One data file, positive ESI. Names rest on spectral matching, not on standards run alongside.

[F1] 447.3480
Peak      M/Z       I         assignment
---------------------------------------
1         79.0565   6
2         82.0732   8
3         85.1018   38        C6H13+
4         86.1036   11
5         89.0575   6
6         99.1153   7
7         107.0836  5
8         111.1167  4         C8H15+
9         141.1635  14        C10H21+
10        142.1653  8
11        149.0225  100       C8H5O3+
12        149.1290  4
13        191.1791  5         C14H23+
14        206.1228  11
15        218.1971  7
16        242.2816  6
17        252.9804  6
18        289.1769  5
19        308.2025  5
20        309.1956  7
21        311.0080  6
22        359.0335  6
23        428.1359  5
24        429.3980  6
25        432.0739  5
26        445.2351  16
27        445.2679  13
28        447.3514  10        C28H47O4+ precursor
ID: C28H47O4+; most likely C28H46O4 as [M+H]+. No structure assigned. Estimated probability 0.94. RT = 8.2 min

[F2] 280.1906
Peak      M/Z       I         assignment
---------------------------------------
1         150.0919  3         C9H12NO+
2         152.1039  3
3         165.0921  1
4         194.0796  3         C10H12NO3+ loss of C6H14
5         195.0883  4         C10H13NO3+•
6         224.1285  23        C12H18NO3+ loss of C4H8
7         225.1310  4
8         280.1907  100       C16H26NO3+ precursor
ID: C16H26NO3+; most likely C16H25NO3 as [M+H]+. No structure assigned. Estimated probability 0.96. RT = 4.4 min

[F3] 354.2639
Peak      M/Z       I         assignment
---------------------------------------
1         109.1008  5         C8H13+
2         123.0818  6
3         136.1128  12        C9H14N+
4         137.0961  5         C9H13O+
5         147.0793  4         C10H11O+
6         154.1218  6         C9H16NO+
7         165.0918  15        C10H13O2+
8         166.0929  5
9         178.1237  7
10        182.1172  53        C10H16NO2+
11        183.1015  24        C10H15O3+
12        196.1346  5
13        200.1288  65        C10H18NO3+
14        201.1350  12
15        224.1296  31
16        242.1387  75        C12H20NO4+
17        243.1405  10
18        294.2354  4
19        312.2536  100       C18H34NO3+ loss of C2H2O
20        313.2567  14
21        336.2495  5
22        354.2649  92        C20H36NO4+ precursor
ID: Ion formula C20H36NO4+; adduct and structure open. Estimated probability 1.00. RT = 4.3 min

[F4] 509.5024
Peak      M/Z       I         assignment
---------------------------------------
1         225.2330  7         C14H29N2+
2         226.2187  7
3         227.2189  8
4         253.2626  16        C16H33N2+
5         254.2480  85        C16H32NO+
6         255.2527  11
7         271.2753  36        C16H35N2O+
8         272.2799  13
9         281.2944  18        C18H37N2+
10        282.2785  100       C18H36NO+
11        283.2847  18
12        299.3074  31
13        300.3109  11
14        310.3098  15        C20H40NO+
15        327.3375  8         C20H43N2O+
16        492.4922  4
17        509.5066  60        C32H65N2O2+ precursor
ID: C32H65N2O2+; most likely C32H64N2O2 as [M+H]+. No structure assigned. Estimated probability 0.94. RT = 8.7 min.
Ranked candidates for C32H64N2O2 [M+H]+: N-[2-(tetradecanoylamino)ethyl]hexadecanamide, CCCCCCCCCCCCCCCC(=O)NCCNC(=O)CCCCCCCCCCCCC, p=50% | something else, p=50%

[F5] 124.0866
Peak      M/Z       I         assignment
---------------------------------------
1         80.0495   1         C5H6N+ loss of CH4N2
2         83.0593   3         C4H7N2+ loss of C2H3N
3         124.0872  100       C6H10N3+ precursor
ID: Ion formula C6H10N3+; adduct and structure open. Estimated probability 1.00. RT = 9.1 min

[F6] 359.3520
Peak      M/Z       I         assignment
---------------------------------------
1         81.0690   7         C6H9+
2         85.1004   16        C6H13+
3         89.0590   80
4         93.0680   7
5         95.0855   9         C7H11+
6         102.0927  11
7         106.9558  8
8         107.0702  100       C4H11O3+
9         113.1327  17        C8H17+
10        119.0848  8
11        139.1503  9
12        275.2398  9
13        357.1942  6
14        357.2564  12
ID: C22H47O3+; most likely C22H46O3 as [M+H]+. No structure assigned. Estimated probability 0.95. RT = 7.5 min.
Ranked candidates for C22H46O3 [M+H]+: 2-(2-octadecoxyethoxy)ethanol, CCCCCCCCCCCCCCCCCCOCCOCCO, p=51% | 2-[2-(16-methylheptadecoxy)ethoxy]ethanol, CC(C)CCCCCCCCCCCCCCCOCCOCCO, p=4% | 2-methoxy-3-octadecoxypropan-1-ol, CCCCCCCCCCCCCCCCCCOCC(CO)OC, p=4% | something else, p=41%

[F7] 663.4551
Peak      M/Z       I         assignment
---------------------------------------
1         251.0470  12
2         327.0777  27        C18H16O4P+
3         328.0824  7
4         383.1424  24        C22H24O4P+
5         384.1446  4
6         439.2029  40        C26H32O4P+
7         440.2056  11
8         495.2675  45        C30H40O4P+
9         496.2677  9
10        551.3286  27        C34H48O4P+
11        552.3304  11
12        607.3913  76        C38H56O4P+ loss of C4H8
13        608.3954  27
14        609.4031  5         C38H58O4P+ loss of C4H6
15        663.4537  100       C42H64O4P+ precursor
ID: Neutral formula C42H63O4P ([M+H]+); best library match Tris(2,4-di-tert-butylphenyl)phosphate, SMILES CC(C)(C)c1ccc(OP(=O)(Oc2ccc(C(C)(C)C)cc2C(C)(C)C)Oc2ccc(C(C)(C)C)cc2C(C)(C)C)c(C(C)(C)C)c1. RT = 9.3 min

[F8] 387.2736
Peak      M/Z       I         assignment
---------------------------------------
1         178.1213  11
2         205.1307  100       C10H18N2NaO+
3         206.1358  12
ID: Ion formula C20H36N4NaO2+; adduct and structure open. Estimated probability 0.98. RT = 1.5 min

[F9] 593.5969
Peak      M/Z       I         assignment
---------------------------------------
1         309.3263  28        C20H41N2+
2         310.3106  100       C20H40NO+
3         311.3127  21
4         327.3361  35        C20H43N2O+
5         328.3375  9
6         593.5963  60        C38H77N2O2+ precursor
ID: C38H77N2O2+; most likely C38H76N2O2 as [M+H]+. No structure assigned. Estimated probability 0.99. RT = 9.9 min.
Ranked candidates for C38H76N2O2 [M+H]+: CCCCCCCCCCCCCCCCCC(=O)NCCNC(=O)CCCCCCCCCCCCCCCCC, p=54% | something else, p=46%

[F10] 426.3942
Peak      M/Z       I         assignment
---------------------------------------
1         121.0987  8
2         138.1258  16
3         163.1119  7         C11H15O+
4         166.1329  9
5         167.0338  14
6         172.1333  8         C9H18NO2+
7         184.1324  28        C10H18NO2+
8         185.1353  5
9         209.1398  8
10        240.2718  7
11        243.2808  6
12        250.1407  8
13        291.2166  6
14        325.3208  5
15        385.2436  9
16        408.3306  5
17        408.3828  100       C26H50NO2+ loss of H2O
18        409.3355  9
19        409.3887  19
ID: Ion formula C26H52NO3+; adduct and structure open. Estimated probability 0.93. RT = 6.6 min

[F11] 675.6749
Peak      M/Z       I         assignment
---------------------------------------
1         83.0851   4         C6H11+
2         97.1016   4         C7H13+
3         321.3162  13        C22H41O+
4         338.3419  100       C22H44NO+
5         339.3451  20
ID: Ion formula C44H87N2O2+; adduct and structure open. Estimated probability 0.99. RT = 7.4 min

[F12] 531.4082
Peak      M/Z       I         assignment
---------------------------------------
1         83.0851   6         C6H11+
2         85.1017   18        C6H13+
3         97.1013   10        C7H13+
4         99.1172   10        C7H15+
5         104.9999  100       C3H5O2S+
6         111.1156  10        C8H15+
7         113.1314  5         C8H17+
8         123.0104  35        C3H7O3S+
9         169.1947  13        C12H25+
10        273.1876  13        C15H29O2S+
11        291.1996  14        C15H31O3S+
12        345.2089  29        C18H33O4S+
13        346.2145  5
14        363.2211  4         C18H35O5S+
15        531.4088  25        C30H59O5S+ precursor
ID: Level 2: C30H58O5S | [M+H]+ | CCCCCCCCCCCCOC(=O)CCSCCC(=O)OCCCCCCC(O)CCCCC The spectrum does not place double bonds or branches. RT = 8.1 min

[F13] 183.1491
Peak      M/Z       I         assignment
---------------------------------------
1         85.0641   8         C5H9O+ loss of C5H10N2
2         97.9676   8
3         113.9626  12
4         131.9726  12
5         141.9590  4
6         156.1380  100       C9H18NO+ loss of HCN
7         157.1408  5
8         159.9684  15
9         177.9792  6
10        183.1500  40        C10H19N2O+ precursor
ID: C10H19N2O+; most likely C10H18N2O as [M+H]+. No structure assigned. Estimated probability 0.92. RT = 1.8 min

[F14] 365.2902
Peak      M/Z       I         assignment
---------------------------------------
1         85.0650   10        C5H9O+
2         100.0831  5
3         149.0196  5
4         156.1382  64        C9H18NO+
5         157.0923  6
6         157.1459  5
7         183.1490  100       C10H19N2O+
8         184.1556  11
9         203.0505  4
10        207.0554  4
11        263.9780  6
12        303.8900  6
13        307.0669  4
14        317.2011  5
15        318.8872  4
16        341.2477  6
ID: Ion formula C20H37N4O2+; adduct and structure open. Estimated probability 0.97. RT = 1.6 min

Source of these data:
MS platform: maXis
This injection: run type: blank
Project: AMG 500 09202016
